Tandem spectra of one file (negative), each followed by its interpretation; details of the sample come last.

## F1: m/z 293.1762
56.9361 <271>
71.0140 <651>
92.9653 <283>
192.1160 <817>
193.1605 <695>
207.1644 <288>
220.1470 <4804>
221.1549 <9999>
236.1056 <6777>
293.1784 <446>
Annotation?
Unknown. Retention time: 363 s. CE 77.

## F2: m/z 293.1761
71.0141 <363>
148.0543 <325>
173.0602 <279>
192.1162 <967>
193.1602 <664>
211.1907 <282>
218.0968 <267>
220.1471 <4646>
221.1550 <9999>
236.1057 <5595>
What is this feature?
Not annotated. Retention time: 355 s. CE 77.

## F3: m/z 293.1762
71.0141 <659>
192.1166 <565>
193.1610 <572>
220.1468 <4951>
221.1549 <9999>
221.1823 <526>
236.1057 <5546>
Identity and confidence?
Unassigned. Retention time: 351 s. CE 77.

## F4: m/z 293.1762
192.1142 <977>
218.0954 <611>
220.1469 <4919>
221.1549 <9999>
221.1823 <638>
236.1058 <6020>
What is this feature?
The ion is best explained as C17H25O4-. Retention time: 348 s. CE 77.
Fragment ions: 220.1469 C14H20O2-• | 221.1549 C14H21O2- (C3H4O2 lost) | 236.1058 C13H16O4-•

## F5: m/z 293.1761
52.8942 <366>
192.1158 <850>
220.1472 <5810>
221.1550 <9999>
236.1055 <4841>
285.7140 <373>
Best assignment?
Formula C15H22O2 ([M+CH3COO]-), rings plus double bonds: 5. No structure assigned. Retention time: 344 s. CE 77.
Fragment ions: 220.1472 C14H20O2-• | 221.1550 C14H21O2- (C3H4O2 lost) | 236.1055 C13H16O4-•

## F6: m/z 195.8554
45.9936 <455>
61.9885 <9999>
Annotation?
Unassigned. Retention time: 326 s. CE 77.

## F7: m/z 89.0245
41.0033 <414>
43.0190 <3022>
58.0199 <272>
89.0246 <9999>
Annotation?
Composition C3H5O3-; not identified further. Retention time: 356 s. CE 77.
Fragment ions: 41.0033 C2HO- (CH4O2 lost) | 43.0190 C2H3O- (CH2O2 lost) | 89.0246 C3H5O3- (precursor)

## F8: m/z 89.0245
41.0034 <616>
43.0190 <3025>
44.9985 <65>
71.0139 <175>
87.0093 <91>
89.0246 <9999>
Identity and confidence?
Composition C3H5O3-; not identified further. Retention time: 370 s. CE 77.
Fragment ions: 41.0034 C2HO- (CH4O2 lost) | 43.0190 C2H3O- (CH2O2 lost) | 71.0139 C3H3O2- (H2O lost) | 89.0246 C3H5O3- (precursor)

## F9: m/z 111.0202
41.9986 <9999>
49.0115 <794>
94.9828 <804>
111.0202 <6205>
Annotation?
Composition C4H3N2O2-; not identified further. Retention time: 345 s. CE 77.
Fragment ions: 41.9986 CNO- (C3H3NO lost) | 111.0202 C4H3N2O2- (precursor)

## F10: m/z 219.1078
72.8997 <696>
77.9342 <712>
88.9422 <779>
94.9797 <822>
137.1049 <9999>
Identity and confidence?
No annotation. Retention time: 327 s. CE 77.

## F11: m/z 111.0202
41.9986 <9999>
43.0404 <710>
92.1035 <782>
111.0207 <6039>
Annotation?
Composition C4H3N2O2-; not identified further. Retention time: 337 s. CE 77.
Fragment ions: 41.9986 CNO- (C3H3NO lost) | 111.0207 C4H3N2O2- (precursor)

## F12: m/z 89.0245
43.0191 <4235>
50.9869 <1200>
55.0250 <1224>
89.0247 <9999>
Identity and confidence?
Composition C3H5O3-; not identified further. Retention time: 342 s. CE 77.
Fragment ions: 43.0191 C2H3O- (CH2O2 lost) | 89.0247 C3H5O3- (precursor)

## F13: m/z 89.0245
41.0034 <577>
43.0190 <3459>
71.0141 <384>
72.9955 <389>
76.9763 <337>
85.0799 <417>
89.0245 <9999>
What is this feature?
Composition C3H5O3-; not identified further. Retention time: 353 s. CE 77.
Fragment ions: 41.0034 C2HO- (CH4O2 lost) | 43.0190 C2H3O- (CH2O2 lost) | 71.0141 C3H3O2- (H2O lost) | 89.0245 C3H5O3- (precursor)

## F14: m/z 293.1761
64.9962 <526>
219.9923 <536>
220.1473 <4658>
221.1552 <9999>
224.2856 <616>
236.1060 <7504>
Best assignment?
Ion C17H25O4-; neutral C15H22O2, RDBE 5; structure open. Retention time: 325 s. CE 77.
Fragment ions: 220.1473 C14H20O2-• | 221.1552 C14H21O2- (C3H4O2 lost) | 236.1060 C13H16O4-•

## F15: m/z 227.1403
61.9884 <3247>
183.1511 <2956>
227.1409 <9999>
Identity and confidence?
Composition C11H19N2O3-; not identified further. Retention time: 336 s. CE 77.
Fragment ions: 183.1511 C10H19N2O- (CO2 lost) | 227.1409 C11H19N2O3- (precursor)

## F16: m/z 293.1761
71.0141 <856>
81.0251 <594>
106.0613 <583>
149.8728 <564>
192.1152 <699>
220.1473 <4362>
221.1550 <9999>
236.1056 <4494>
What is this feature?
Unknown. Retention time: 370 s. CE 77.

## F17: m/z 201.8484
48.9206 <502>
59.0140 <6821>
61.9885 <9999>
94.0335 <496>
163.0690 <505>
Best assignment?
No confident match or formula. Retention time: 342 s. CE 77.

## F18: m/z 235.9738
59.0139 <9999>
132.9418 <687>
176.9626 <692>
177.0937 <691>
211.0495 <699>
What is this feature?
No confident match or formula. Retention time: 355 s. CE 77.

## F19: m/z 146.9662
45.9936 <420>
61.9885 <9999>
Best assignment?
No annotation. Retention time: 348 s. CE 77.

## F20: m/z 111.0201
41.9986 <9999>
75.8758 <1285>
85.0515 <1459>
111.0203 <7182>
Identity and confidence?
Composition C4H3N2O2-; not identified further. Retention time: 363 s. CE 77.
Fragment ions: 41.9986 CNO- (C3H3NO lost) | 111.0203 C4H3N2O2- (precursor)

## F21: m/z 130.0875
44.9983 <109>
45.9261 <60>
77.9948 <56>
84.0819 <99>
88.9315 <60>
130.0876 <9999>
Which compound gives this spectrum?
Composition C6H12NO2-; not identified further. Class: Carboxylic acids and derivatives. Retention time: 322 s. CE 77.
Fragment ions: 44.9983 CHO2- (C5H11N lost) | 84.0819 C5H10N- (CH2O2 lost) | 130.0876 C6H12NO2- (precursor)

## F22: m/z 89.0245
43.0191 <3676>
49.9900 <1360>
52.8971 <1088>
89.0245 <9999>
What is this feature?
Composition C3H5O3-; not identified further. May be an in-source fragment. Retention time: 338 s. CE 77.
Fragment ions: 43.0191 C2H3O- (CH2O2 lost) | 89.0245 C3H5O3- (precursor)

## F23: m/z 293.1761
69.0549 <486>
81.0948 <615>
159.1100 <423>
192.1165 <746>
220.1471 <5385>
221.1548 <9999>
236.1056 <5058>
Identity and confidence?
The ion is best explained as C17H25O4-. Retention time: 333 s. CE 77.
Fragment ions: 220.1471 C14H20O2-• | 221.1548 C14H21O2- (C3H4O2 lost) | 236.1056 C13H16O4-•

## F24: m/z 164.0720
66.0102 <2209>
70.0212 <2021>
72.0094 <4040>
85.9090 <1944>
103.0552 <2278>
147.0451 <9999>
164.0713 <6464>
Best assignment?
Best structure, with high confidence: Phenylalanine, NC(Cc1ccccc1)C(=O)O (C9H11NO2, [M-H]-). Class: Carboxylic acids and derivatives. Retention time: 322 s. CE 77.
Fragment ions: 66.0102 C4H2O-• | 72.0094 C2H2NO2- (C7H8 lost) | 103.0552 C8H7- (CH3NO2 lost) | 147.0451 C9H7O2- (NH3 lost) | 164.0713 C9H10NO2- (precursor)
Structure candidates for C9H11NO2 [M-H]-, most likely first: Phenylalanine, NC(Cc1ccccc1)C(=O)O 93% | something else 7%

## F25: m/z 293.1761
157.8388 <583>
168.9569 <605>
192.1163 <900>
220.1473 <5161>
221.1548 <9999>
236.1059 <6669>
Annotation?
Precursor ion composition C17H25O4-; no structure assigned. Retention time: 366 s. CE 77.
Fragment ions: 220.1473 C14H20O2-• | 221.1548 C14H21O2- (C3H4O2 lost) | 236.1059 C13H16O4-•

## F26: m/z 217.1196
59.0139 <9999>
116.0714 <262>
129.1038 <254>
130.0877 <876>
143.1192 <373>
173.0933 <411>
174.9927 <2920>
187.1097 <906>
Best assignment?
Composition C9H17N2O4-; not identified further. Retention time: 362 s. CE 77.
Fragment ions: 59.0139 C2H3O2- | 130.0877 C6H12NO2- (C3H5NO2 lost) | 173.0933 C7H13N2O3- (C2H4O lost) | 187.1097 C8H15N2O3- (CH2O lost)

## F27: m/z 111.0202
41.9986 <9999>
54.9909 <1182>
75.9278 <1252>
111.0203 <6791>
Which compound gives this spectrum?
Composition C4H3N2O2-; not identified further. Retention time: 352 s. CE 77.
Fragment ions: 41.9986 CNO- (C3H3NO lost) | 111.0203 C4H3N2O2- (precursor)

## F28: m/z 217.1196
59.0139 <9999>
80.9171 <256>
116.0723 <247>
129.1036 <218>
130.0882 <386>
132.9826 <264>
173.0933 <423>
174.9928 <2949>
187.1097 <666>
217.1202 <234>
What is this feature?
Composition C9H17N2O4-; not identified further. Retention time: 365 s. CE 77.
Fragment ions: 59.0139 C2H3O2- | 173.0933 C7H13N2O3- (C2H4O lost) | 187.1097 C8H15N2O3- (CH2O lost) | 217.1202 C9H17N2O4- (precursor)

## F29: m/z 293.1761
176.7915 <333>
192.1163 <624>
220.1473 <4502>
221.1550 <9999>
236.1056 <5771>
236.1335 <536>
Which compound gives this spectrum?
C17H25O4- fits the precursor and fragments; [M+CH3COO]- of C15H22O2. Structure not assigned. Retention time: 340 s. CE 77.
Fragment ions: 220.1473 C14H20O2-• | 221.1550 C14H21O2- (C3H4O2 lost) | 236.1056 C13H16O4-•

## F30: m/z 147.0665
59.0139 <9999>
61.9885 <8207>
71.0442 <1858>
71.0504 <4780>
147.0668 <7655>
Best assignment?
Composition C6H11O4-; not identified further. Retention time: 360 s. CE 77.
Fragment ions: 59.0139 C2H3O2- (C4H8O2 lost) | 71.0504 C4H7O- (C2H4O3 lost) | 147.0668 C6H11O4- (precursor)

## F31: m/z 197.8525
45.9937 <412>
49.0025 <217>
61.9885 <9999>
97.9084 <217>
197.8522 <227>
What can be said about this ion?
No annotation. Retention time: 345 s. CE 77.

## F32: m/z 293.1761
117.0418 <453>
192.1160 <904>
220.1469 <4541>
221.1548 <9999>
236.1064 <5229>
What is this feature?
Formula only (level 4): ion C17H25O4-; adduct uncertain. Retention time: 329 s. CE 77.
Fragment ions: 220.1469 C14H20O2-• | 221.1548 C14H21O2- (C3H4O2 lost) | 236.1064 C13H16O4-•

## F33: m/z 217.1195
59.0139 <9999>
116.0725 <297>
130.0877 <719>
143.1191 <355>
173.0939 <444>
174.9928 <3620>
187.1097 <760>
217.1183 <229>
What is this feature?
Composition C9H17N2O4-; not identified further. Retention time: 354 s. CE 77.
Fragment ions: 59.0139 C2H3O2- | 130.0877 C6H12NO2- (C3H5NO2 lost) | 173.0939 C7H13N2O3- (C2H4O lost) | 187.1097 C8H15N2O3- (CH2O lost) | 217.1183 C9H17N2O4- (precursor)

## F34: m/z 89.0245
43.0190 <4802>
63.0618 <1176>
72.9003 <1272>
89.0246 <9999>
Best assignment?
Composition C3H5O3-; not identified further. May be an in-source fragment. Retention time: 334 s. CE 77.
Fragment ions: 43.0190 C2H3O- (CH2O2 lost) | 89.0246 C3H5O3- (precursor)

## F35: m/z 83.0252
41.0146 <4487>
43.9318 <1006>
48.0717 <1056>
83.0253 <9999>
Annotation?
Composition C3H3N2O-; not identified further. Retention time: 334 s. CE 77.
Structure candidates for C3H4N2O [M-H]-, most likely first: 1,3-Dihydroimidazol-2-one, O=c1[nH]cc[nH]1 28% | Cyanoacetamide, N#CCC(N)=O 6% | 4H-1,3-oxazol-5-imine, N=C1CN=CO1 5% | something else 61%

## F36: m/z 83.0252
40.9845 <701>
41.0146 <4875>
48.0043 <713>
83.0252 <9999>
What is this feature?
Composition C3H3N2O-; not identified further. Retention time: 362 s. CE 77.
Structure candidates for C3H4N2O [M-H]-, most likely first: 1,3-Dihydroimidazol-2-one, O=c1[nH]cc[nH]1 28% | Cyanoacetamide, N#CCC(N)=O 6% | 4H-1,3-oxazol-5-imine, N=C1CN=CO1 5% | something else 61%

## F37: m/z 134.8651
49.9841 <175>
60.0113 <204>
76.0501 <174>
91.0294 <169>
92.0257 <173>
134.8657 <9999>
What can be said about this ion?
Not annotated. Retention time: 363 s. CE 77.

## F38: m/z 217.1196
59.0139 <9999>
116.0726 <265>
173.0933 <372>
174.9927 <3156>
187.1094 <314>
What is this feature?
Composition C9H17N2O4-; not identified further. Retention time: 350 s. CE 77.
Fragment ions: 59.0139 C2H3O2-

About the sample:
Species: Escherichia coli
MS platform: Thermo Orbitrap Exploris 240
Preparation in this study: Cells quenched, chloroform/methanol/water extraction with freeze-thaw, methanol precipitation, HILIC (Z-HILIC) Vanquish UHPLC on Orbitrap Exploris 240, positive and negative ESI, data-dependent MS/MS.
Sample metadata: strain: clinical isolate; material: bacterial cell pellet; time: 4 h; dose: 4x MIC
Study: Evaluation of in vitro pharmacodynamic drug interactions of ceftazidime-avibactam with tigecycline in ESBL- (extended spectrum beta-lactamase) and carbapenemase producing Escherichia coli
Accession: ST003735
